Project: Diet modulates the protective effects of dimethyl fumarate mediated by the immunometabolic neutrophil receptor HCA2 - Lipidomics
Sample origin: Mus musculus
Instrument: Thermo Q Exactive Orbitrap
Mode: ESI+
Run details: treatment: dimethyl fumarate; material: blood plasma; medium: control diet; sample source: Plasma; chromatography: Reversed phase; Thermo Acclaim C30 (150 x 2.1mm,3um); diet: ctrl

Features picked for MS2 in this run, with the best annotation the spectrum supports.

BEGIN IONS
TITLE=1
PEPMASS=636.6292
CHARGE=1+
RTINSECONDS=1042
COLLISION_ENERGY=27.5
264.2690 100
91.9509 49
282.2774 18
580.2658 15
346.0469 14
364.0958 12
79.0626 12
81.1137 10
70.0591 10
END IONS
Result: Lipid: Cer 18:1;O2/23:0 (C41H81NO3, [M+H]+). Double-bond positions are not determined.
Peak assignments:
264.2690 C18H34N+

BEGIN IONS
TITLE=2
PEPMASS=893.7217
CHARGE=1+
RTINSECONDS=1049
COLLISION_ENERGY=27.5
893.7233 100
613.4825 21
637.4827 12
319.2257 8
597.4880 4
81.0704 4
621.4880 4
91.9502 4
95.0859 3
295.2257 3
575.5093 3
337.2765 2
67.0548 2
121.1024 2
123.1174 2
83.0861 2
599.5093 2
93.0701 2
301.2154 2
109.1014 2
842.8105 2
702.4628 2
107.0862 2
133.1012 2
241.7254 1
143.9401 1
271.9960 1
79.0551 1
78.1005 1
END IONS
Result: Ion formula probably C55H98NaO7+.
Peak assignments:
893.7233 C55H98NaO7+ (precursor)
637.4827 C39H66NaO5+
621.4880 C39H66NaO4+
599.5093 C39H67O4+
575.5093 C37H67O4+
337.2765 C21H37O3+
133.1012 C10H13+
123.1174 C9H15+
121.1024 C9H13+
109.1014 C8H13+
107.0862 C8H11+
95.0859 C7H11+
93.0701 C7H9+
83.0861 C6H11+
81.0704 C6H9+
79.0551 C6H7+
67.0548 C5H7+

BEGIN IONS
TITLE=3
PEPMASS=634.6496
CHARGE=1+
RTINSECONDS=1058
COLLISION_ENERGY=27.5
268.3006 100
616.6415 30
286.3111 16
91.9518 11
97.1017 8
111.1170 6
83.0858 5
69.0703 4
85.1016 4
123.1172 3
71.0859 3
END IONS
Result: Ion formula C42H84NO2+; adduct and structure open.
Peak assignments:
616.6415 C42H82NO+ (H2O lost)
286.3111 C18H40NO+
268.3006 C18H38N+
111.1170 C8H15+
97.1017 C7H13+
85.1016 C6H13+
83.0858 C6H11+
69.0703 C5H9+

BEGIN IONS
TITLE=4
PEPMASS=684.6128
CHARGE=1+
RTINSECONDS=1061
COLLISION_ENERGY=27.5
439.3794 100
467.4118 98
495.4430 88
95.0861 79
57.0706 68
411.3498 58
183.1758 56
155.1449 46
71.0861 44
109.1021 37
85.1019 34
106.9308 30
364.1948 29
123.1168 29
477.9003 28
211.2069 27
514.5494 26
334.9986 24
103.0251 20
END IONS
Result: Ion formula C41H82NO6+; adduct and structure open. Likely class: Glycerolipids.
Peak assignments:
495.4430 C31H59O4+
467.4118 C29H55O4+
439.3794 C27H51O4+
411.3498 C25H47O4+
211.2069 C14H27O+
183.1758 C12H23O+
155.1449 C10H19O+
123.1168 C9H15+
109.1021 C8H13+
95.0861 C7H11+
85.1019 C6H13+
71.0861 C5H11+
57.0706 C4H9+

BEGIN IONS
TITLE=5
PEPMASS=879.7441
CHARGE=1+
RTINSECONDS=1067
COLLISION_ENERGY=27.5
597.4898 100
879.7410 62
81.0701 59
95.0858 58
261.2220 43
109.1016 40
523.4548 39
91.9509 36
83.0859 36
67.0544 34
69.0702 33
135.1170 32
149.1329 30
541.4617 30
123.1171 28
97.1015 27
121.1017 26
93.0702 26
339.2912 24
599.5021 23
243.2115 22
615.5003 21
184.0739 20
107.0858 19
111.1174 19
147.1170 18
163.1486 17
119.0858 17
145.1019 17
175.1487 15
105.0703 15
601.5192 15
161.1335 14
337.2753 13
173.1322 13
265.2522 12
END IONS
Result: C57H99O6+; most likely C57H98O6 as [M+H]+. No structure assigned. Likely class: Glycerolipids.
Peak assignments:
879.7410 C57H99O6+ (precursor)
615.5003 C39H67O5+
601.5192 C39H69O4+
599.5021 C39H67O4+
597.4898 C39H65O4+
541.4617 C36H61O3+
523.4548 C36H59O2+
339.2912 C21H39O3+
337.2753 C21H37O3+
265.2522 C18H33O+
261.2220 C18H29O+
243.2115 C18H27+
175.1487 C13H19+
173.1322 C13H17+
163.1486 C12H19+
161.1335 C12H17+
149.1329 C11H17+
147.1170 C11H15+
145.1019 C11H13+
135.1170 C10H15+
123.1171 C9H15+
121.1017 C9H13+
119.0858 C9H11+
111.1174 C8H15+
109.1016 C8H13+
107.0858 C8H11+
105.0703 C8H9+
97.1015 C7H13+
95.0858 C7H11+
93.0702 C7H9+
83.0859 C6H11+
81.0701 C6H9+
69.0702 C5H9+
67.0544 C5H7+

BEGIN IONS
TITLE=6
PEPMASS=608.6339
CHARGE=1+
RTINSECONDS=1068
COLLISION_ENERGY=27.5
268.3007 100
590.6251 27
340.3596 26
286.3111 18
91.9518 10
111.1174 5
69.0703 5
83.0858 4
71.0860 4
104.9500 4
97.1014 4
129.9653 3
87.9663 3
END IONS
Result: C40H82NO2+; most likely C40H81NO2 as [M+H]+. No structure assigned.
Peak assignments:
590.6251 C40H80NO+ (H2O lost)
340.3596 C22H46NO+
286.3111 C18H40NO+
268.3007 C18H38N+
111.1174 C8H15+
83.0858 C6H11+
69.0703 C5H9+
Ranked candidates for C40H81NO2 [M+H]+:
N-[(2S,3R)-3-hydroxyoctadecan-2-yl]docosanamide, CCCCCCCCCCCCCCCCCCCCCC(=O)NC(C)C(O)CCCCCCCCCCCCCCC 30%
not listed 70%

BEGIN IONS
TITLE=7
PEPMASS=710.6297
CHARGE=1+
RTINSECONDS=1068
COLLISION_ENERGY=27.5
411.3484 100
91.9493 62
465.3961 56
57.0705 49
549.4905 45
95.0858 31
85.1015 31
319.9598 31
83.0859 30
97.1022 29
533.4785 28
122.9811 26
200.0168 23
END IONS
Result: Ion formula C43H84NO6+; adduct and structure open. Likely class: Glycerolipids.
Peak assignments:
549.4905 C35H65O4+
533.4785 C31H65O6+
465.3961 C29H53O4+
411.3484 C25H47O4+
97.1022 C7H13+
95.0858 C7H11+
85.1015 C6H13+
83.0859 C6H11+
57.0705 C4H9+

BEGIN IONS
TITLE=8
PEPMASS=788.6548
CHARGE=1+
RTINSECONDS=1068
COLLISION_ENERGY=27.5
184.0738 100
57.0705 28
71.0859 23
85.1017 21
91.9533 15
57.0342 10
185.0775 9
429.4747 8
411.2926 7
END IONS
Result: Level 3: PC O-37:1 | C45H90NO7P | [M+H]+.
Peak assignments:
411.2926 C27H39O3+
184.0738 C5H15NO4P+
85.1017 C6H13+
71.0859 C5H11+
57.0705 C4H9+
57.0342 C3H5O+

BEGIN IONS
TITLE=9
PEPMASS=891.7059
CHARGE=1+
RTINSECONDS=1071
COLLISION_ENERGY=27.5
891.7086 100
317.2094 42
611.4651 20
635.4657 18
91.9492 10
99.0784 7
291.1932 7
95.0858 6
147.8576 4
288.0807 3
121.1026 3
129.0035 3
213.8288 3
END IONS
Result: Ion formula probably C55H96NaO7+.
Peak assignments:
891.7086 C55H96NaO7+ (precursor)
635.4657 C39H64NaO5+
317.2094 C18H30NaO3+
291.1932 C16H28NaO3+
129.0035 CH5O7+
121.1026 C9H13+
95.0858 C7H11+

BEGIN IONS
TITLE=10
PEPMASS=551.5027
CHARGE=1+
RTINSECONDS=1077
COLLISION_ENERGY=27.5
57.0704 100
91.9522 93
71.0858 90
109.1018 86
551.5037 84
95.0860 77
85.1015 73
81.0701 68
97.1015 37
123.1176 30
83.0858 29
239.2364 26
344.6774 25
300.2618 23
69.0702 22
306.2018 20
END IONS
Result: Ion formula C35H67O4+; adduct and structure open. Likely class: Glycerolipids.
Peak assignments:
551.5037 C35H67O4+ (precursor)
239.2364 C16H31O+
123.1176 C9H15+
109.1018 C8H13+
97.1015 C7H13+
95.0860 C7H11+
85.1015 C6H13+
83.0858 C6H11+
81.0701 C6H9+
71.0858 C5H11+
69.0702 C5H9+
57.0704 C4H9+

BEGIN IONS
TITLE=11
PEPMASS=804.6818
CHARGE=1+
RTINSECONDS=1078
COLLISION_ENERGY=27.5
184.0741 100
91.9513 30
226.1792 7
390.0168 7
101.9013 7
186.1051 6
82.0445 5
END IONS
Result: [M+H]+ of PC O-38:0, C46H94NO7P (rule-based lipid annotation). Sum composition; the individual chains are not resolved.
Peak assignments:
226.1792 C13H24NO2+
184.0741 C5H15NO4P+

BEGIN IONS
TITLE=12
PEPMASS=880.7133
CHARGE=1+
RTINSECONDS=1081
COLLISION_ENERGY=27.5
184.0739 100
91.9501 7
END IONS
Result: Level 3: PC O-44:4 | C52H98NO7P | [M+H]+.
Peak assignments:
184.0739 C5H15NO4P+

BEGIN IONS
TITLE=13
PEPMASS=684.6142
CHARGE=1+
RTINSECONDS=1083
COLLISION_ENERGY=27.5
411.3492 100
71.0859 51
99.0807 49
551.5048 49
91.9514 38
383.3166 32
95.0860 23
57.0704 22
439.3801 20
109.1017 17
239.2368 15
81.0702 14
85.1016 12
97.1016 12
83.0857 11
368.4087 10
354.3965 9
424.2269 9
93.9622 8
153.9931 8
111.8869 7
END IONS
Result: Lipid: TG 38:0 (C41H78O6, [M+NH4]+). Only the total of carbons and double bonds is known.
Peak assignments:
551.5048 C35H67O4+
439.3801 C27H51O4+
411.3492 C25H47O4+
383.3166 C23H43O4+
239.2368 C16H31O+
109.1017 C8H13+
99.0807 C6H11O+
97.1016 C7H13+
95.0860 C7H11+
85.1016 C6H13+
83.0857 C6H11+
81.0702 C6H9+
71.0859 C5H11+
57.0704 C4H9+

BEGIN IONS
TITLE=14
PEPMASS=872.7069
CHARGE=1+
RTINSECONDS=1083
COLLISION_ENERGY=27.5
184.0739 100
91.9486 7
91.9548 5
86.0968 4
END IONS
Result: Level 3: PC 42:1 | C50H98NO8P | [M+H]+.
Peak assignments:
184.0739 C5H15NO4P+
86.0968 C5H12N+

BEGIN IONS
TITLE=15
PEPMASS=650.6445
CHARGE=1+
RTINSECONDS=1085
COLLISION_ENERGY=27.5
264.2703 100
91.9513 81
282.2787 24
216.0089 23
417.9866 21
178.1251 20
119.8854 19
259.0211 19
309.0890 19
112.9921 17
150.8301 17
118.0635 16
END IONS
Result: ceramide; Cer 18:1;O2/24:0; C42H83NO3; [M+H]+. Double-bond positions are not determined.
Peak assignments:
282.2787 C18H36NO+
264.2703 C18H34N+

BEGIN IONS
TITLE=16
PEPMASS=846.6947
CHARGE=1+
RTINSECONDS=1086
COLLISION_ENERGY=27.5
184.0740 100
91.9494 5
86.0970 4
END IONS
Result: Lipid: PC 40:0 (C48H96NO8P, [M+H]+).
Peak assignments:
184.0740 C5H15NO4P+

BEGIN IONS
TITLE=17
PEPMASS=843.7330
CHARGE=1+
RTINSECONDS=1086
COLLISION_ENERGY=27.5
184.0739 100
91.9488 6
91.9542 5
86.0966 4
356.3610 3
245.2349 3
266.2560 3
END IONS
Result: Fragments are those of a sphingomyelin. Mass fits SM 44:1;O2, C49H99N2O6P, as [M+H]+. Only the total of carbons and double bonds is known.
Peak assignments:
184.0739 C5H15NO4P+
86.0966 C5H12N+

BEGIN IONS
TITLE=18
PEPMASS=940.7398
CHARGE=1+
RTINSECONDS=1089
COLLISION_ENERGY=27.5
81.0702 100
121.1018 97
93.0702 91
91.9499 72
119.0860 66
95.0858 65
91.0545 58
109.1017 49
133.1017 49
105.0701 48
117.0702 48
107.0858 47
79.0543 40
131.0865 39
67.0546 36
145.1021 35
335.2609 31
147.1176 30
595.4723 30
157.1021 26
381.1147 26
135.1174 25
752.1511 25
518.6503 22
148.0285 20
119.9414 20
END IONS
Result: C61H98NO6+; most likely C61H94O6 as [M+NH4]+. No structure assigned. Likely class: Glycerolipids.
Peak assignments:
595.4723 C39H63O4+
381.1147 C25H17O4+
335.2609 C21H35O3+
157.1021 C12H13+
147.1176 C11H15+
145.1021 C11H13+
135.1174 C10H15+
133.1017 C10H13+
131.0865 C10H11+
121.1018 C9H13+
119.0860 C9H11+
117.0702 C9H9+
109.1017 C8H13+
107.0858 C8H11+
105.0701 C8H9+
95.0858 C7H11+
93.0702 C7H9+
91.0545 C7H7+
81.0702 C6H9+
79.0543 C6H7+
67.0546 C5H7+
